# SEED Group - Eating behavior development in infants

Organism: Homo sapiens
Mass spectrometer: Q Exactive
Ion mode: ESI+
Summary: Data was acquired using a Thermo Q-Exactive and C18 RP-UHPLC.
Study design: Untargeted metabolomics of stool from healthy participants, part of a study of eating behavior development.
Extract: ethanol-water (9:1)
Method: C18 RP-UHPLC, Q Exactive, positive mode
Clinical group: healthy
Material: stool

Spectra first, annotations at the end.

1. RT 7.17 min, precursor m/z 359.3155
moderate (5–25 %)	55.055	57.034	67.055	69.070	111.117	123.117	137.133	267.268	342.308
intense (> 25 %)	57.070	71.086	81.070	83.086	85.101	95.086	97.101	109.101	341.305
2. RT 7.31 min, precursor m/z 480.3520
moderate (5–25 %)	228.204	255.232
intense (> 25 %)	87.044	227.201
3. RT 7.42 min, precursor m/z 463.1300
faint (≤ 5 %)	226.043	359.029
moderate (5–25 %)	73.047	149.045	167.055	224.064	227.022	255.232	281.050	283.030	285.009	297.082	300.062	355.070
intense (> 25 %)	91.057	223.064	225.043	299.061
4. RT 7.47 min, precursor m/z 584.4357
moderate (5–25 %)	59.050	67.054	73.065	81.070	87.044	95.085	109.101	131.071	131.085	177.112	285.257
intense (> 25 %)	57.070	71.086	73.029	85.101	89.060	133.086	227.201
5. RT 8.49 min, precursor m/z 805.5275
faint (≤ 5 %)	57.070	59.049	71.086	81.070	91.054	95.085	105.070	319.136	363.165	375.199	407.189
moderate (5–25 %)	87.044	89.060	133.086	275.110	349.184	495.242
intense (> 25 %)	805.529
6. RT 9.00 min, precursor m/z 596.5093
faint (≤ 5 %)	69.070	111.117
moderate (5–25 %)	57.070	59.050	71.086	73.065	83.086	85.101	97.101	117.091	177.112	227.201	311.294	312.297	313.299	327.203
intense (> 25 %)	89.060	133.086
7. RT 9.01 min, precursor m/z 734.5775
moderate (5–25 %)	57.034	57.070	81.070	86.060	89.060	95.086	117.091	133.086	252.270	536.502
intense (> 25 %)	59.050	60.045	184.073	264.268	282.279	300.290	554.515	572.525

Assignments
1 (359.3155): Likely formula C21H42O4 ([M+H]+, ion C21H43O4+). Class: Glycerolipids.
Annotated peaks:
m/z 55.055 C4H7+
m/z 57.034 C3H5O+
m/z 57.070 C4H9+
m/z 67.055 C5H7+
m/z 69.070 C5H9+
m/z 71.086 C5H11+
m/z 81.070 C6H9+
m/z 83.086 C6H11+
m/z 85.101 C6H13+
m/z 95.086 C7H11+
m/z 97.101 C7H13+
m/z 109.101 C8H13+
m/z 111.117 C8H15+
m/z 123.117 C9H15+
m/z 137.133 C10H17+
m/z 267.268 C18H35O+
m/z 341.305 C21H41O3+
2 (480.3520): Likely formula C24H46O8 ([M+NH4]+, ion C24H50NO8+). Class: Fatty Acyls.
Annotated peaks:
m/z 87.044 C4H7O2+
m/z 227.201 C14H27O2+
m/z 255.232 C16H31O2+
Candidates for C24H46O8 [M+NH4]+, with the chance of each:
CCCCCCCCCCCC(=O)OCCOCCOCCOCCOCCOC(C)=O, p=0.44
CCCCCCCCCCCC(=O)OCCOCCOCCOCCOCCC(=O)OC, p=0.15
CCCCCCCCCCCCCC(=O)OCCOCCOCCOCCOCC(=O)O (in silico), p=0.03
something else, p=0.38
3 (463.1300): Composition C23H22F3N2O3S+; not identified further.
Annotated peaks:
m/z 91.057 C4H11S+
m/z 297.082 C20H10FN2+
m/z 299.061 C16H13NO3S+•
4 (584.4357): Likely formula C29H58O10 ([M+NH4]+, ion C29H62NO10+).
Annotated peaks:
m/z 57.070 C4H9+
m/z 59.050 C3H7O+
m/z 67.054 C5H7+
m/z 71.086 C5H11+
m/z 73.029 C3H5O2+
m/z 73.065 C4H9O+
m/z 81.070 C6H9+
m/z 85.101 C6H13+
m/z 87.044 C4H7O2+
m/z 89.060 C4H9O2+
m/z 95.085 C7H11+
m/z 109.101 C8H13+
m/z 131.071 C6H11O3+
m/z 131.085 C10H11+
m/z 177.112 C8H17O4+
m/z 227.201 C14H27O2+
m/z 285.257 C21H33+
Candidates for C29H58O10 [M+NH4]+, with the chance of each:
CCCCCCCCCCCC(=O)OCCOCCOCCOCCOCCOCCOCCOCCOC, p=0.44
CCCCCCCCCCCC1OCC(COCCOCCOCCOCCOCCOCCOCCO)O1, p=0.04
something else, p=0.52
5 (805.5275): Likely formula C40H78O14 ([M+Na]+, ion C40H78NaO14+).
Annotated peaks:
m/z 57.070 C4H9+
m/z 59.049 C3H7O+
m/z 71.086 C5H11+
m/z 81.070 C6H9+
m/z 87.044 C4H7O2+
m/z 89.060 C4H9O2+
m/z 91.054 C7H7+
m/z 95.085 C7H11+
m/z 105.070 C8H9+
m/z 275.110 C10H20NaO7+
m/z 319.136 C12H24NaO8+
m/z 349.184 C14H30NaO8+
m/z 363.165 C16H27O9+
m/z 375.199 C16H32NaO8+
m/z 407.189 C16H32NaO10+
m/z 805.529 precursor
Candidates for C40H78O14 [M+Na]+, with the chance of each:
CCCCCCCCCCCCCCCCCC(=O)OCCOCCOCCOCCOCCOCCOCCOCCOCCOCCOCC(=O)O, p=0.48
something else, p=0.52
6 (596.5093): Likely formula C32H66O8 ([M+NH4]+, ion C32H70NO8+). Class: Organooxygen compounds.
Annotated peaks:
m/z 57.070 C4H9+
m/z 59.050 C3H7O+
m/z 71.086 C5H11+
m/z 73.065 C4H9O+
m/z 83.086 C6H11+
m/z 85.101 C6H13+
m/z 97.101 C7H13+
m/z 111.117 C8H15+
m/z 117.091 C6H13O2+
m/z 227.201 C14H27O2+
m/z 311.294 C20H39O2+
Candidates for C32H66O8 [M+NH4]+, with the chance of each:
CCCCCCCCCCCCCCCCCCOCCOCCOCCOCCOCCOCCOCCO, p=0.51
something else, p=0.49
7 (734.5775): Likely formula C40H79NO10 ([M+H]+, ion C40H80NO10+).
Annotated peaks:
m/z 57.034 C3H5O+
m/z 57.070 C4H9+
m/z 59.050 C3H7O+
m/z 60.045 C2H6NO+
m/z 81.070 C6H9+
m/z 86.060 C4H8NO+
m/z 95.086 C7H11+
m/z 117.091 C6H13O2+
m/z 184.073 C9H12O4+•
m/z 264.268 C18H34N+
m/z 282.279 C18H36NO+
m/z 300.290 C18H38NO2+
m/z 536.502 C34H66NO3+
m/z 554.515 C34H68NO4+
m/z 572.525 C34H70NO5+
